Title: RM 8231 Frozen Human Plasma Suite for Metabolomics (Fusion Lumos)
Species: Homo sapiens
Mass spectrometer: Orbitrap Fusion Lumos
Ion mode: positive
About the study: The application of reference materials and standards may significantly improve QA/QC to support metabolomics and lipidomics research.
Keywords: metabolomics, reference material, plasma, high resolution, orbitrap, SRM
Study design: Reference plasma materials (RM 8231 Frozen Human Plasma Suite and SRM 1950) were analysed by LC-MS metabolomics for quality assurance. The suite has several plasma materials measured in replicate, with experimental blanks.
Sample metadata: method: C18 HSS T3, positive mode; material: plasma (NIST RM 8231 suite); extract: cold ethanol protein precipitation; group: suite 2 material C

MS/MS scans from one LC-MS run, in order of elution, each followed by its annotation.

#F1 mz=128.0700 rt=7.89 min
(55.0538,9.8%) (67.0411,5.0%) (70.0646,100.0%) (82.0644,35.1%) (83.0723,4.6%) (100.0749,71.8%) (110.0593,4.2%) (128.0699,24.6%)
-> Ion formula C6H10NO2+; adduct and structure open.
Fragment ions: 55.0538 C4H7+; 70.0646 C4H8N+; 82.0644 C5H8N+; 100.0749 C5H10NO+; 110.0593 C6H8NO+; 128.0699 C6H10NO2+ (precursor)

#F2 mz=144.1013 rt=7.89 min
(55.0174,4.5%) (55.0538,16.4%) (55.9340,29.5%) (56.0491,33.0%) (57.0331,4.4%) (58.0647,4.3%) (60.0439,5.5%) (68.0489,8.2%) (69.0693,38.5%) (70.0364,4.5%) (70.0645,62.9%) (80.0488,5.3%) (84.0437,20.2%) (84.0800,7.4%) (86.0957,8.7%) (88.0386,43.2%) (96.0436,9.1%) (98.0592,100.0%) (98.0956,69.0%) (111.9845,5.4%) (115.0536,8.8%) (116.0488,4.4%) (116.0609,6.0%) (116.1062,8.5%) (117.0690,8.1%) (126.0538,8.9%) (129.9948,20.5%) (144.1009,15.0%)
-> Ion formula C7H14NO2+; adduct and structure open.
Fragment ions: 55.0174 C3H3O+; 55.0538 C4H7+; 56.0491 C3H6N+; 57.0331 C3H5O+; 58.0647 C3H8N+; 60.0439 C2H6NO+; 68.0489 C4H6N+; 69.0693 C5H9+; 70.0645 C4H8N+; 80.0488 C5H6N+; 84.0437 C4H6NO+; 84.0800 C5H10N+; 86.0957 C5H12N+; 88.0386 C3H6NO2+; 96.0436 C5H6NO+; 98.0592 C5H8NO+; 98.0956 C6H12N+; 116.1062 C6H14NO+; 144.1009 C7H14NO2+ (precursor)

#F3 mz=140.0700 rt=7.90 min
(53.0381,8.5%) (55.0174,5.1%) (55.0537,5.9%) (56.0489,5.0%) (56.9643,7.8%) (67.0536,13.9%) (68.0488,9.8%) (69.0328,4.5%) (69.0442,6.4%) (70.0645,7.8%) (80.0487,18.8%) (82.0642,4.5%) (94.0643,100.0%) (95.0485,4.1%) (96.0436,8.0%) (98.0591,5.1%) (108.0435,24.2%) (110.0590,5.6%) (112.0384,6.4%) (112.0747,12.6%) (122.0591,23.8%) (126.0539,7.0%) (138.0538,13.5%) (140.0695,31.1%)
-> Ion formula C7H10NO2+; adduct and structure open.
Ranked candidates: deferiprone, Cc1c(O)c(=O)ccn1C as [M+H]+, p=0.07; 5-(hydroxymethyl)-1-methylpyrrole-2-carbaldehyde, Cn1c(C=O)ccc1CO as [M+H]+, p=0.06; 1,4-dimethylpyridin-1-ium-2,3-diol, Cc1cc[n+](C)c(O)c1O as [M+H]+, p=0.03; none of these, p=0.84
Fragment ions: 53.0381 C4H5+; 55.0174 C3H3O+; 55.0537 C4H7+; 56.0489 C3H6N+; 67.0536 C5H7+; 68.0488 C4H6N+; 69.0328 C4H5O+; 70.0645 C4H8N+; 80.0487 C5H6N+; 82.0642 C5H8N+; 94.0643 C6H8N+; 95.0485 C6H7O+; 96.0436 C5H6NO+; 98.0591 C5H8NO+; 108.0435 C6H6NO+; 110.0590 C6H8NO+; 112.0384 C5H6NO2+; 112.0747 C6H10NO+; 122.0591 C7H8NO+; 126.0539 C6H8NO2+; 140.0695 C7H10NO2+ (precursor)

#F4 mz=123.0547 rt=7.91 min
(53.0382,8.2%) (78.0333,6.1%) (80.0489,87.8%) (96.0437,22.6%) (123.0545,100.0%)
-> Neutral formula C6H6N2O ([M+H]+); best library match Nicotinamide, SMILES NC(=O)c1cccnc1. Regioisomers cannot be ruled out by MS2.
Fragment ions: 53.0382 C4H5+; 78.0333 C5H4N+; 80.0489 C5H6N+; 96.0437 C5H6NO+; 123.0545 C6H7N2O+ (precursor)

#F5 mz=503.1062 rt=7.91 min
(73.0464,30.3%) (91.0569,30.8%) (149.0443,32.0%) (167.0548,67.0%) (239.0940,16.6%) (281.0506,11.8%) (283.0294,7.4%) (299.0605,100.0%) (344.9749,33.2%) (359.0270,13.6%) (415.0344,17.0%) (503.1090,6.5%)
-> Unassigned.

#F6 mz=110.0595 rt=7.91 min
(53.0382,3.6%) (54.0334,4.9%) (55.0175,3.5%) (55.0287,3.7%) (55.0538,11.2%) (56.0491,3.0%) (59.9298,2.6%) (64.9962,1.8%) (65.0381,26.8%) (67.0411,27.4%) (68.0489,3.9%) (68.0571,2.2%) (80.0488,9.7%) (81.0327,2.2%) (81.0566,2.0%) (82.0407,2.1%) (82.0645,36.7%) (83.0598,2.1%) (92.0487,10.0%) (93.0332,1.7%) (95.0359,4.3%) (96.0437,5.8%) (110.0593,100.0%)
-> Ion formula C6H8NO+; adduct and structure open.
Fragment ions: 53.0382 C4H5+; 54.0334 C3H4N+; 55.0175 C3H3O+; 55.0538 C4H7+; 56.0491 C3H6N+; 65.0381 C5H5+; 68.0489 C4H6N+; 80.0488 C5H6N+; 81.0327 C5H5O+; 82.0645 C5H8N+; 92.0487 C6H6N+; 93.0332 C6H5O+; 95.0359 C5H5NO+•; 96.0437 C5H6NO+; 110.0593 C6H8NO+ (precursor)

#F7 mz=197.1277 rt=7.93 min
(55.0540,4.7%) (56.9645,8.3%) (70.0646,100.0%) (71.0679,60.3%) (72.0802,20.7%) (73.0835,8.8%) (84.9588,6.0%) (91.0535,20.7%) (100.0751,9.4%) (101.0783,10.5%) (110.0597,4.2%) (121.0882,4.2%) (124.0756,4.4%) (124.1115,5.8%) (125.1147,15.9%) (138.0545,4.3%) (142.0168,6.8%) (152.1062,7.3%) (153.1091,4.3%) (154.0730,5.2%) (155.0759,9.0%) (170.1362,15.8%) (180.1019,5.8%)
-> Ion formula C10H17N2O2+; adduct and structure open.
Fragment ions: 55.0540 C4H7+; 70.0646 C4H8N+; 72.0802 C4H10N+; 91.0535 C7H7+; 100.0751 C5H10NO+; 110.0597 C6H8NO+; 124.0756 C7H10NO+; 124.1115 C8H14N+; 138.0545 C7H8NO2+; 152.1062 C9H14NO+

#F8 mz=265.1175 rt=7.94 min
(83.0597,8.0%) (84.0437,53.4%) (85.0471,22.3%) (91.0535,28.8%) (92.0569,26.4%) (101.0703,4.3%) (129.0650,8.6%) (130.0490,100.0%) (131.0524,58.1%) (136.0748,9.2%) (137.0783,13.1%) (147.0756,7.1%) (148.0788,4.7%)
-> C13H16N2O4, seen as [M+H]+; assigned to Phenylacetylglutamine, NC(=O)CCC(NC(=O)Cc1ccccc1)C(=O)O.
Ranked candidates for C13H16N2O4 [M+H]+: Phenylacetylglutamine, NC(=O)CCC(NC(=O)Cc1ccccc1)C(=O)O, p=1.00; none of these, p=0.00
Fragment ions: 83.0597 C4H7N2+; 84.0437 C4H6NO+; 91.0535 C7H7+ benzyl/tropylium; 101.0703 C4H9N2O+; 129.0650 C5H9N2O2+; 130.0490 C5H8NO3+ from *C(CCC(N)=O)C(=O)O; 136.0748 C8H10NO+ from *NC(=O)Cc1ccccc1; 147.0756 C5H11N2O3+ from *NC(CCC(N)=O)C(=O)O
